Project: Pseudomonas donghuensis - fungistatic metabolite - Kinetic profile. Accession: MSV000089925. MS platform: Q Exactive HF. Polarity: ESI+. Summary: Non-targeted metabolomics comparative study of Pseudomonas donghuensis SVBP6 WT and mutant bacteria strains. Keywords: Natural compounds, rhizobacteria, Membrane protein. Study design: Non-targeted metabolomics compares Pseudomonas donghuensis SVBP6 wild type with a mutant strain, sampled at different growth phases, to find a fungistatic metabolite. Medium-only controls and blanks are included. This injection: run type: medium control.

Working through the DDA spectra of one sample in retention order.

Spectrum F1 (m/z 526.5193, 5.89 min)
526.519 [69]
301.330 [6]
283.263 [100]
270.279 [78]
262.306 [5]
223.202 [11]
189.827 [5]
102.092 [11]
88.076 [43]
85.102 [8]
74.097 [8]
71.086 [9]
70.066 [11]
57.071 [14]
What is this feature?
The ion is C33H68NO3+. (p = 0.98).
Peak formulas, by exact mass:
  57.071 C4H9+
  71.086 C5H11+
  85.102 C6H13+
  270.279 C17H36NO+
  283.263 C18H35O2+
  526.519 precursor

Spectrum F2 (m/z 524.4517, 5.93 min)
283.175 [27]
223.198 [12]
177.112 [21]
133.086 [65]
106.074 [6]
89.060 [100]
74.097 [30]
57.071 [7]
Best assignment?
The ion is C28H62NO7+. (p = 0.94).
Peak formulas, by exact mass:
  57.071 C4H9+
  283.175 C12H27O7+

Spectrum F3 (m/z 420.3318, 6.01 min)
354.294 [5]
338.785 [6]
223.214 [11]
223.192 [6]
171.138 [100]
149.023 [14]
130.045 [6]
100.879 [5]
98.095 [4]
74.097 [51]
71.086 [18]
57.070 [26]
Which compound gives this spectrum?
The ion is C22H46NO6+. (p = 0.99).
Peak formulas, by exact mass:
  57.070 C4H9+
  71.086 C5H11+
  171.138 C10H19O2+

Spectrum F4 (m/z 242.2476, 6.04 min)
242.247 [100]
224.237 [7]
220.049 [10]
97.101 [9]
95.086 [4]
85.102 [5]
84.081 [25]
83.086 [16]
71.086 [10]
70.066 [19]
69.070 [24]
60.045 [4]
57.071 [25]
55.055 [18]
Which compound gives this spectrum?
Ion C15H32NO+, likely [M+H]+ of C15H31NO; structure open. (p = 0.92).
Peak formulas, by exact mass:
  55.055 C4H7+
  57.071 C4H9+
  60.045 C2H6NO+
  69.070 C5H9+
  70.066 C4H8N+
  71.086 C5H11+
  83.086 C6H11+
  84.081 C5H10N+
  85.102 C6H13+
  95.086 C7H11+
  97.101 C7H13+
  224.237 C15H30N+ (H2O lost)
  242.247 precursor

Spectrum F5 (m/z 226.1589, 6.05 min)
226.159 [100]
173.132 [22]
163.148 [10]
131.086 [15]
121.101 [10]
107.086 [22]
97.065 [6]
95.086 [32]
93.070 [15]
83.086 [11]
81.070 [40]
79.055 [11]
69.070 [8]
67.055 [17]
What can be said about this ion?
The ion is C16H20N+. (p = 1.00).
Peak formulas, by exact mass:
  67.055 C5H7+
  69.070 C5H9+
  79.055 C6H7+
  81.070 C6H9+
  83.086 C6H11+
  93.070 C7H9+
  95.086 C7H11+
  107.086 C8H11+
  121.101 C9H13+
  131.086 C10H11+ (C6H9N lost)
  173.132 C13H17+ (C3H3N lost)
  226.159 precursor

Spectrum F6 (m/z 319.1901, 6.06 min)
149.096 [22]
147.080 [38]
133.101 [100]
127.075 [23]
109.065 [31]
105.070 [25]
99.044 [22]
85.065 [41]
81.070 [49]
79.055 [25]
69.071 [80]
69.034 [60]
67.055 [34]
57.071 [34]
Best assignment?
Ion C19H27O4+, likely [M+H]+ of C19H26O4; structure open. (p = 0.91).
Peak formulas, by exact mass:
  57.071 C4H9+
  67.055 C5H7+
  69.034 C4H5O+
  69.071 C5H9+
  79.055 C6H7+
  81.070 C6H9+
  85.065 C5H9O+
  99.044 C5H7O2+
  105.070 C8H9+
  109.065 C7H9O+
  127.075 C7H11O2+
  133.101 C10H13+
  147.080 C10H11O+
  149.096 C10H13O+

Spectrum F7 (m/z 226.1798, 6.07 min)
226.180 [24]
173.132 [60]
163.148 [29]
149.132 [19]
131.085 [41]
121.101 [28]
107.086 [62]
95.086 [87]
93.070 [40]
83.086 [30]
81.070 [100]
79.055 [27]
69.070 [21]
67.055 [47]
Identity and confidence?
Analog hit: Brassylic acid | O=C(O)CCCCCCCCCCCC(=O)O | [M+H-H2O]+ | delta -0.9840 | +HN -O. Ion formula C13H24NO2+. Most simply O replaced by NH (such as acid to amide), position undetermined. The link is tentative.
Peak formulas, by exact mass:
  79.055 C6H7+
  81.070 C6H9+
  83.086 C6H11+
  93.070 C7H9+
  95.086 C7H11+
  107.086 C8H11+
  121.101 C9H13+
  131.085 C10H11+ (C3H13NO2 lost)
  149.132 C11H17+ (C2H7NO2 lost)
  163.148 C12H19+ (CH5NO2 lost)
  173.132 C13H17+ (2 H2O + NH3 lost)
  226.180 precursor

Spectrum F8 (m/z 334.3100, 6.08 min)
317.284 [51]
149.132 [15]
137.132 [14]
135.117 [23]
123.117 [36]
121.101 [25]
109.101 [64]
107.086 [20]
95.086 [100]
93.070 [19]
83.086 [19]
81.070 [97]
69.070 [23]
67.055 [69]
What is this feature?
The ion is C22H40NO+. Class: Fatty Acyls. (p = 1.00).
Peak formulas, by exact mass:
  67.055 C5H7+
  69.070 C5H9+
  81.070 C6H9+
  83.086 C6H11+
  93.070 C7H9+
  95.086 C7H11+
  107.086 C8H11+
  109.101 C8H13+
  121.101 C9H13+
  123.117 C9H15+
  135.117 C10H15+
  137.132 C10H17+
  149.132 C11H17+
  317.284 C22H37O+ (NH3 lost)

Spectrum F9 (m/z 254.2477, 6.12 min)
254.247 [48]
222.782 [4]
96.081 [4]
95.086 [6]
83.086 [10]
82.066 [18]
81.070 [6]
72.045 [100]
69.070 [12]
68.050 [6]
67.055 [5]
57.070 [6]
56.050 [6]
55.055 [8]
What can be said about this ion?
Ion C16H32NO+, likely [M+H]+ of C16H31NO; structure open. (p = 0.94).
Peak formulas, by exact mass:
  55.055 C4H7+
  56.050 C3H6N+
  57.070 C4H9+
  67.055 C5H7+
  68.050 C4H6N+
  69.070 C5H9+
  72.045 C3H6NO+
  81.070 C6H9+
  82.066 C5H8N+
  83.086 C6H11+
  95.086 C7H11+
  96.081 C6H10N+
  254.247 precursor
Structure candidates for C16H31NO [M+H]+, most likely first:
  CCCCCCCCCCCCCC=CC=NO (in silico): 21%
  something else: 79%

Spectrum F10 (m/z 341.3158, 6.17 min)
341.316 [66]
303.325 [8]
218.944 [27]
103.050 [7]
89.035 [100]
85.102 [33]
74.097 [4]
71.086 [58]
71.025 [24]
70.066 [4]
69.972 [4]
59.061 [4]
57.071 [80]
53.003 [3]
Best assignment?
Ion C20H41N2O2+, likely [M+H]+ of C20H40N2O2; structure open. (p = 0.95).
Peak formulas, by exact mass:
  57.071 C4H9+
  71.025 C2H3N2O+
  71.086 C5H11+
  85.102 C6H13+
  89.035 C2H5N2O2+
  103.050 C3H7N2O2+
  341.316 precursor

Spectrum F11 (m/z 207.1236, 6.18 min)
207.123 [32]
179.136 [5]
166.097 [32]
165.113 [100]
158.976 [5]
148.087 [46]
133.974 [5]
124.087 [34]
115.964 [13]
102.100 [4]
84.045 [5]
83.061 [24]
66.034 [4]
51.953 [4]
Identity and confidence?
The ion is C10H15N4O+. (p = 1.00).
Peak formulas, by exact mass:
  66.034 C4H4N+
  83.061 C4H7N2+
  84.045 C4H6NO+
  124.087 C6H10N3+ (C4H5NO lost)
  148.087 C8H10N3+ (C2H5NO lost)
  165.113 C8H13N4+ (C2H2O lost)
  166.097 C8H12N3O+ (C2H3N lost)
  207.123 precursor

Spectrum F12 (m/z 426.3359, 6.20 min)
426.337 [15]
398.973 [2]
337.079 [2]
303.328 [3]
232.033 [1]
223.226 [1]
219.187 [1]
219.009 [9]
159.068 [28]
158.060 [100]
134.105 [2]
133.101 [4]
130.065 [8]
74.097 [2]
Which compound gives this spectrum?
The ion is C28H44NO2+. (p = 0.98).
Peak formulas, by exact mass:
  130.065 C9H8N+
  158.060 C10H8NO+
  159.068 C10H9NO+•
  426.337 precursor

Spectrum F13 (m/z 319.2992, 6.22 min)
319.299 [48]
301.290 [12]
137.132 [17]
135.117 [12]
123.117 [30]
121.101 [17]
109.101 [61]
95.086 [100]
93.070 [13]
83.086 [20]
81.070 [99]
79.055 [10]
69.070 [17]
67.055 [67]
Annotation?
The ion is C22H39O+. Class: Fatty Acyls. (p = 1.00).
Peak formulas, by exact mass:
  67.055 C5H7+
  69.070 C5H9+
  79.055 C6H7+
  81.070 C6H9+
  83.086 C6H11+
  93.070 C7H9+
  95.086 C7H11+
  109.101 C8H13+
  121.101 C9H13+
  123.117 C9H15+
  135.117 C10H15+
  137.132 C10H17+
  301.290 C22H37+ (H2O lost)
  319.299 precursor

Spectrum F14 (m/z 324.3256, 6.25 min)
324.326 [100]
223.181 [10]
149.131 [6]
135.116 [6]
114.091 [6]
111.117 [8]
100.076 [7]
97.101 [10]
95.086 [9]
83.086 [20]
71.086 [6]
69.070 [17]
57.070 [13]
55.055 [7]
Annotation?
The ion is C21H42NO+. (p = 0.99).
Peak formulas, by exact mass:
  55.055 C4H7+
  57.070 C4H9+
  69.070 C5H9+
  71.086 C5H11+
  83.086 C6H11+
  95.086 C7H11+
  97.101 C7H13+
  100.076 C5H10NO+
  111.117 C8H15+
  114.091 C6H12NO+
  135.116 C10H15+
  324.326 precursor

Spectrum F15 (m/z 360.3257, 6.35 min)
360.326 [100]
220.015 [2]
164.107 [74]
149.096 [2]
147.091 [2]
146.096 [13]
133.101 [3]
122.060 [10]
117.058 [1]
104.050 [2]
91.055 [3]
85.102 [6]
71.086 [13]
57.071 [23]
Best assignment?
The ion is C24H42NO+. (p = 0.99).
Peak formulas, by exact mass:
  57.071 C4H9+
  71.086 C5H11+
  85.102 C6H13+
  122.060 C7H8NO+
  133.101 C10H13+
  146.096 C10H12N+
  164.107 C10H14NO+
  360.326 precursor

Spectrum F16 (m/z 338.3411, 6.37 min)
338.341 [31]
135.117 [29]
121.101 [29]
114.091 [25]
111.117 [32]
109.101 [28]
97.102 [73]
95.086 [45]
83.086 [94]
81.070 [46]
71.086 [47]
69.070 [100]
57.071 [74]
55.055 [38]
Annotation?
The ion is C22H44NO+. Class: Fatty Acyls. May be an in-source fragment. (p = 1.00).
Peak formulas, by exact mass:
  55.055 C4H7+
  57.071 C4H9+
  69.070 C5H9+
  71.086 C5H11+
  81.070 C6H9+
  83.086 C6H11+
  95.086 C7H11+
  97.102 C7H13+
  109.101 C8H13+
  111.117 C8H15+
  114.091 C6H12NO+
  121.101 C9H13+
  135.117 C10H15+
  338.341 precursor

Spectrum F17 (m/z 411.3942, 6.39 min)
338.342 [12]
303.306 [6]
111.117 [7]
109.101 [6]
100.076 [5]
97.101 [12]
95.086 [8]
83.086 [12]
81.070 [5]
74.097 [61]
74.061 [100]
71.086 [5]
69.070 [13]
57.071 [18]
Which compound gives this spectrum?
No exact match. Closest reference: FA 22:1 amide of putrescine ([M+H]+ 409.4152), shifted by +1.9793 (+O -CH2). Ion C25H51N2O2+, neutral C25H50N2O2. Treat the relationship as a lead only.
Peak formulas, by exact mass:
  57.071 C4H9+
  69.070 C5H9+
  71.086 C5H11+
  74.061 C3H8NO+
  81.070 C6H9+
  83.086 C6H11+
  95.086 C7H11+
  97.101 C7H13+
  109.101 C8H13+
  111.117 C8H15+

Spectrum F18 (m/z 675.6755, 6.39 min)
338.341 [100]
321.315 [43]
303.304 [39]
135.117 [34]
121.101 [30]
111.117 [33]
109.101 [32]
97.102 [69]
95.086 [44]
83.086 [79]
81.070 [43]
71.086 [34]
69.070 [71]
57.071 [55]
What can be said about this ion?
The ion is C44H87N2O2+. (p = 0.99).
Peak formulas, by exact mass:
  57.071 C4H9+
  69.070 C5H9+
  71.086 C5H11+
  81.070 C6H9+
  83.086 C6H11+
  95.086 C7H11+
  97.102 C7H13+
  109.101 C8H13+
  111.117 C8H15+
  121.101 C9H13+
  135.117 C10H15+
  303.304 C22H39+
  321.315 C22H41O+
  338.341 C22H44NO+

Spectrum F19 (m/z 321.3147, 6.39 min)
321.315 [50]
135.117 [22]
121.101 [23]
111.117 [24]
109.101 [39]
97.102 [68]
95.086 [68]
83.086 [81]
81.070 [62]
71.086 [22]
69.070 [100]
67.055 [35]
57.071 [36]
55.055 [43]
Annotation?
The ion is C22H41O+. Class: Fatty Acyls. May be an in-source fragment. (p = 1.00).
Peak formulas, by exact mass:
  55.055 C4H7+
  57.071 C4H9+
  67.055 C5H7+
  69.070 C5H9+
  71.086 C5H11+
  81.070 C6H9+
  83.086 C6H11+
  95.086 C7H11+
  97.102 C7H13+
  109.101 C8H13+
  111.117 C8H15+
  121.101 C9H13+
  135.117 C10H15+
  321.315 precursor

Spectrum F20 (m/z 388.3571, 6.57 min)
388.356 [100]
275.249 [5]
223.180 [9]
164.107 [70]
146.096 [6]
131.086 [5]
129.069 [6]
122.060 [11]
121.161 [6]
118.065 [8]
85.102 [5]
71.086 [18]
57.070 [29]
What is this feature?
Ion C26H46NO+, likely [M+H]+ of C26H45NO; structure open. (p = 0.72).
Peak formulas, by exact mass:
  57.070 C4H9+
  71.086 C5H11+
  85.102 C6H13+
  118.065 C8H8N+
  122.060 C7H8NO+
  129.069 C10H9+
  131.086 C10H11+
  146.096 C10H12N+
  164.107 C10H14NO+
  388.356 precursor

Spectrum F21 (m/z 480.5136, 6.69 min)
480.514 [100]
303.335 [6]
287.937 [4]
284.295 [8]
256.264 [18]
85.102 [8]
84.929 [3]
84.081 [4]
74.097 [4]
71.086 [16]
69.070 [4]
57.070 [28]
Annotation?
Ion C32H66NO+, likely [M+H]+ of C32H65NO; structure open. (p = 0.84).
Peak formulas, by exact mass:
  57.070 C4H9+
  69.070 C5H9+
  71.086 C5H11+
  74.097 C4H12N+
  84.081 C5H10N+
  85.102 C6H13+
  256.264 C16H34NO+
  284.295 C18H38NO+
  480.514 precursor

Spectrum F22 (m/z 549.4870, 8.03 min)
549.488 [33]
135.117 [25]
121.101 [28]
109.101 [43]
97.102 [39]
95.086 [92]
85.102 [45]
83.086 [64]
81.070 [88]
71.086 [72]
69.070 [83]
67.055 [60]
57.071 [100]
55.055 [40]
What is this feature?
Ion C35H65O4+, likely [M+H-H2O]+ of C35H66O5; structure open. (p = 0.97).
Peak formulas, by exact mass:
  55.055 C4H7+
  57.071 C4H9+
  67.055 C5H7+
  69.070 C5H9+
  71.086 C5H11+
  81.070 C6H9+
  83.086 C6H11+
  85.102 C6H13+
  95.086 C7H11+
  97.102 C7H13+
  109.101 C8H13+
  121.101 C9H13+
  135.117 C10H15+
  549.488 precursor
